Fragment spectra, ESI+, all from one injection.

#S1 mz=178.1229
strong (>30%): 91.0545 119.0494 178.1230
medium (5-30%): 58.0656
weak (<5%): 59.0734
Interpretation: Composition C11H16NO+; not identified further. Retention time: 4.2 min.
Peak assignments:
- m/z 58.0656 C3H8N+
- m/z 91.0545 C7H7+ loss of C4H9NO
- m/z 119.0494 C8H7O+ loss of C3H9N
- m/z 178.1230 precursor
Structure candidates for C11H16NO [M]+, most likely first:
- (3-formylphenyl)methyl-trimethylazanium, C[N+](C)(C)Cc1cccc(C=O)c1 (34%)
- (2-formylphenyl)methyl-trimethylazanium, C[N+](C)(C)Cc1ccccc1C=O (27%)
- trimethyl(phenacyl)azanium, C[N+](C)(C)CC(=O)c1ccccc1 (16%)
- (4-formylphenyl)methyl-trimethylazanium, C[N+](C)(C)Cc1ccc(C=O)cc1 (4%)
- other (19%)

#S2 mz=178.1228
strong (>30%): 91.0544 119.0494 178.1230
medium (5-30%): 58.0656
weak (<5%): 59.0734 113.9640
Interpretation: Composition C11H16NO+; not identified further. Retention time: 2.8 min.
Peak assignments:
- m/z 58.0656 C3H8N+
- m/z 91.0544 C7H7+ loss of C4H9NO
- m/z 119.0494 C8H7O+ loss of C3H9N
- m/z 178.1230 precursor
Structure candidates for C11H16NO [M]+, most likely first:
- (3-formylphenyl)methyl-trimethylazanium, C[N+](C)(C)Cc1cccc(C=O)c1 (34%)
- (2-formylphenyl)methyl-trimethylazanium, C[N+](C)(C)Cc1ccccc1C=O (27%)
- trimethyl(phenacyl)azanium, C[N+](C)(C)CC(=O)c1ccccc1 (16%)
- (4-formylphenyl)methyl-trimethylazanium, C[N+](C)(C)Cc1ccc(C=O)cc1 (4%)
- other (19%)

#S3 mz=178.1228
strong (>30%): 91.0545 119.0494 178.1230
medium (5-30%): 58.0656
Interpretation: Composition C11H16NO+; not identified further. Retention time: 2.9 min.
Peak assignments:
- m/z 58.0656 C3H8N+
- m/z 91.0545 C7H7+ loss of C4H9NO
- m/z 119.0494 C8H7O+ loss of C3H9N
- m/z 178.1230 precursor
Structure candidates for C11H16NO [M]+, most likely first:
- (3-formylphenyl)methyl-trimethylazanium, C[N+](C)(C)Cc1cccc(C=O)c1 (34%)
- (2-formylphenyl)methyl-trimethylazanium, C[N+](C)(C)Cc1ccccc1C=O (27%)
- trimethyl(phenacyl)azanium, C[N+](C)(C)CC(=O)c1ccccc1 (16%)
- (4-formylphenyl)methyl-trimethylazanium, C[N+](C)(C)Cc1ccc(C=O)cc1 (4%)
- other (19%)

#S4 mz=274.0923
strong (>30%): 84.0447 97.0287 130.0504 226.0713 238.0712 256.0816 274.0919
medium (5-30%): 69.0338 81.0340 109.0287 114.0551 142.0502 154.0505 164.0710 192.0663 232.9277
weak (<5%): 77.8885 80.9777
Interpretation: Composition C11H16NO7+; not identified further. Retention time: 2.6 min.
Peak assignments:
- m/z 69.0338 C4H5O+
- m/z 81.0340 C5H5O+
- m/z 84.0447 C4H6NO+
- m/z 97.0287 C5H5O2+
- m/z 109.0287 C6H5O2+
- m/z 114.0551 C5H8NO2+
- m/z 130.0504 C5H8NO3+
- m/z 142.0502 C6H8NO3+
- m/z 154.0505 C7H8NO3+
- m/z 164.0710 C9H10NO2+
- m/z 192.0663 C10H10NO3+ loss of CH6O4
- m/z 226.0713 C10H12NO5+ loss of CH4O2
- m/z 238.0712 C11H12NO5+ loss of 2 H2O
- m/z 256.0816 C11H14NO6+ loss of H2O
- m/z 274.0919 precursor
Structure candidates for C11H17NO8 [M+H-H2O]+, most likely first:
- N-Fructosyl pyroglutamate, O=C(O)C1CCC(=O)N1CC1(O)OC(CO)C(O)C1O (12%)
- O=C(O)C1CCC(=O)N1CC1(O)OCC(O)C(O)C1O (7%)
- O=C(CN1C(=O)CCC1C(=O)O)C(O)C(O)C(O)CO (4%)
- other (77%)

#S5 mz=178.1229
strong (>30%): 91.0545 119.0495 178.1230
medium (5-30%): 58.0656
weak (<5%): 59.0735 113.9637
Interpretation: Composition C11H16NO+; not identified further. Retention time: 3.2 min.
Peak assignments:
- m/z 58.0656 C3H8N+
- m/z 91.0545 C7H7+ loss of C4H9NO
- m/z 119.0495 C8H7O+ loss of C3H9N
- m/z 178.1230 precursor
Structure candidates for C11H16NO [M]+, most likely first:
- (3-formylphenyl)methyl-trimethylazanium, C[N+](C)(C)Cc1cccc(C=O)c1 (34%)
- (2-formylphenyl)methyl-trimethylazanium, C[N+](C)(C)Cc1ccccc1C=O (27%)
- trimethyl(phenacyl)azanium, C[N+](C)(C)CC(=O)c1ccccc1 (16%)
- (4-formylphenyl)methyl-trimethylazanium, C[N+](C)(C)Cc1ccc(C=O)cc1 (4%)
- other (19%)

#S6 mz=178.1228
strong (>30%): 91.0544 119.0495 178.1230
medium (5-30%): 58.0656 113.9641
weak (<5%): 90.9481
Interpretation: Composition C11H16NO+; not identified further. Retention time: 4.1 min.
Peak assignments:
- m/z 58.0656 C3H8N+
- m/z 91.0544 C7H7+ loss of C4H9NO
- m/z 119.0495 C8H7O+ loss of C3H9N
- m/z 178.1230 precursor
Structure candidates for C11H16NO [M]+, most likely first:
- (3-formylphenyl)methyl-trimethylazanium, C[N+](C)(C)Cc1cccc(C=O)c1 (34%)
- (2-formylphenyl)methyl-trimethylazanium, C[N+](C)(C)Cc1ccccc1C=O (27%)
- trimethyl(phenacyl)azanium, C[N+](C)(C)CC(=O)c1ccccc1 (16%)
- (4-formylphenyl)methyl-trimethylazanium, C[N+](C)(C)Cc1ccc(C=O)cc1 (4%)
- other (19%)

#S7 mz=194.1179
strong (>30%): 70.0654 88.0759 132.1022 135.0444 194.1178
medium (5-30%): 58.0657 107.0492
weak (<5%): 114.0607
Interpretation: Composition C11H16NO2+; not identified further. Retention time: 1.5 min.
Peak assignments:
- m/z 58.0657 C3H8N+
- m/z 70.0654 C4H8N+
- m/z 88.0759 C4H10NO+
- m/z 107.0492 C7H7O+ loss of C4H9NO
- m/z 135.0444 C8H7O2+ loss of C3H9N
- m/z 194.1178 precursor
Structure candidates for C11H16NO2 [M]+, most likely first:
- (4-carboxyphenyl)methyl-trimethylazanium, C[N+](C)(C)Cc1ccc(C(=O)O)cc1 (36%)
- other (64%)

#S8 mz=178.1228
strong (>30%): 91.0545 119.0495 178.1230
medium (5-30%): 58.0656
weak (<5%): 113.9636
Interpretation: Composition C11H16NO+; not identified further. Retention time: 3.1 min.
Peak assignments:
- m/z 58.0656 C3H8N+
- m/z 91.0545 C7H7+ loss of C4H9NO
- m/z 119.0495 C8H7O+ loss of C3H9N
- m/z 178.1230 precursor
Structure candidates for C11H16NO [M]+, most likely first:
- (3-formylphenyl)methyl-trimethylazanium, C[N+](C)(C)Cc1cccc(C=O)c1 (34%)
- (2-formylphenyl)methyl-trimethylazanium, C[N+](C)(C)Cc1ccccc1C=O (27%)
- trimethyl(phenacyl)azanium, C[N+](C)(C)CC(=O)c1ccccc1 (16%)
- (4-formylphenyl)methyl-trimethylazanium, C[N+](C)(C)Cc1ccc(C=O)cc1 (4%)
- other (19%)

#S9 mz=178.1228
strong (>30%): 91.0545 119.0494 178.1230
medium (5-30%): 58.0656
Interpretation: Composition C11H16NO+; not identified further. Retention time: 4.4 min.
Peak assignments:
- m/z 58.0656 C3H8N+
- m/z 91.0545 C7H7+ loss of C4H9NO
- m/z 119.0494 C8H7O+ loss of C3H9N
- m/z 178.1230 precursor
Structure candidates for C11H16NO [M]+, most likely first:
- (3-formylphenyl)methyl-trimethylazanium, C[N+](C)(C)Cc1cccc(C=O)c1 (34%)
- (2-formylphenyl)methyl-trimethylazanium, C[N+](C)(C)Cc1ccccc1C=O (27%)
- trimethyl(phenacyl)azanium, C[N+](C)(C)CC(=O)c1ccccc1 (16%)
- (4-formylphenyl)methyl-trimethylazanium, C[N+](C)(C)Cc1ccc(C=O)cc1 (4%)
- other (19%)

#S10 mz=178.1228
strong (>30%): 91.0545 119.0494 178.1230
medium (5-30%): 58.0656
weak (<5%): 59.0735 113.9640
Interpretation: Composition C11H16NO+; not identified further. Retention time: 2.4 min.
Peak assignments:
- m/z 58.0656 C3H8N+
- m/z 91.0545 C7H7+ loss of C4H9NO
- m/z 119.0494 C8H7O+ loss of C3H9N
- m/z 178.1230 precursor
Structure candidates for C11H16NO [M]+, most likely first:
- (3-formylphenyl)methyl-trimethylazanium, C[N+](C)(C)Cc1cccc(C=O)c1 (34%)
- (2-formylphenyl)methyl-trimethylazanium, C[N+](C)(C)Cc1ccccc1C=O (27%)
- trimethyl(phenacyl)azanium, C[N+](C)(C)CC(=O)c1ccccc1 (16%)
- (4-formylphenyl)methyl-trimethylazanium, C[N+](C)(C)Cc1ccc(C=O)cc1 (4%)
- other (19%)

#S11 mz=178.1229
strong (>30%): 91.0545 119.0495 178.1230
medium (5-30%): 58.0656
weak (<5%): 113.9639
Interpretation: Composition C11H16NO+; not identified further. Retention time: 2.5 min.
Peak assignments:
- m/z 58.0656 C3H8N+
- m/z 91.0545 C7H7+ loss of C4H9NO
- m/z 119.0495 C8H7O+ loss of C3H9N
- m/z 178.1230 precursor
Structure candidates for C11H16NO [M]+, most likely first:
- (3-formylphenyl)methyl-trimethylazanium, C[N+](C)(C)Cc1cccc(C=O)c1 (34%)
- (2-formylphenyl)methyl-trimethylazanium, C[N+](C)(C)Cc1ccccc1C=O (27%)
- trimethyl(phenacyl)azanium, C[N+](C)(C)CC(=O)c1ccccc1 (16%)
- (4-formylphenyl)methyl-trimethylazanium, C[N+](C)(C)Cc1ccc(C=O)cc1 (4%)
- other (19%)

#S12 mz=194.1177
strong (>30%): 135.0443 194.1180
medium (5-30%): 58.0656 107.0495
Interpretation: Ion C11H16NO2+, likely [M]+ of C11H16NO2; structure open. Retention time: 3.7 min.
Peak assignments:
- m/z 58.0656 C3H8N+
- m/z 107.0495 C7H7O+ loss of C4H9NO
- m/z 135.0443 C8H7O2+ loss of C3H9N
- m/z 194.1180 precursor
Structure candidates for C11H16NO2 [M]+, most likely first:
- (4-carboxyphenyl)methyl-trimethylazanium, C[N+](C)(C)Cc1ccc(C(=O)O)cc1 (53%)
- (3-carboxyphenyl)methyl-trimethylazanium, C[N+](C)(C)Cc1cccc(C(=O)O)c1 (6%)
- other (41%)

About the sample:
Source: Camellia sinensis
Acquired on: Thermo Q-Exactive Focus
This injection: material: dark tea leaves
Study: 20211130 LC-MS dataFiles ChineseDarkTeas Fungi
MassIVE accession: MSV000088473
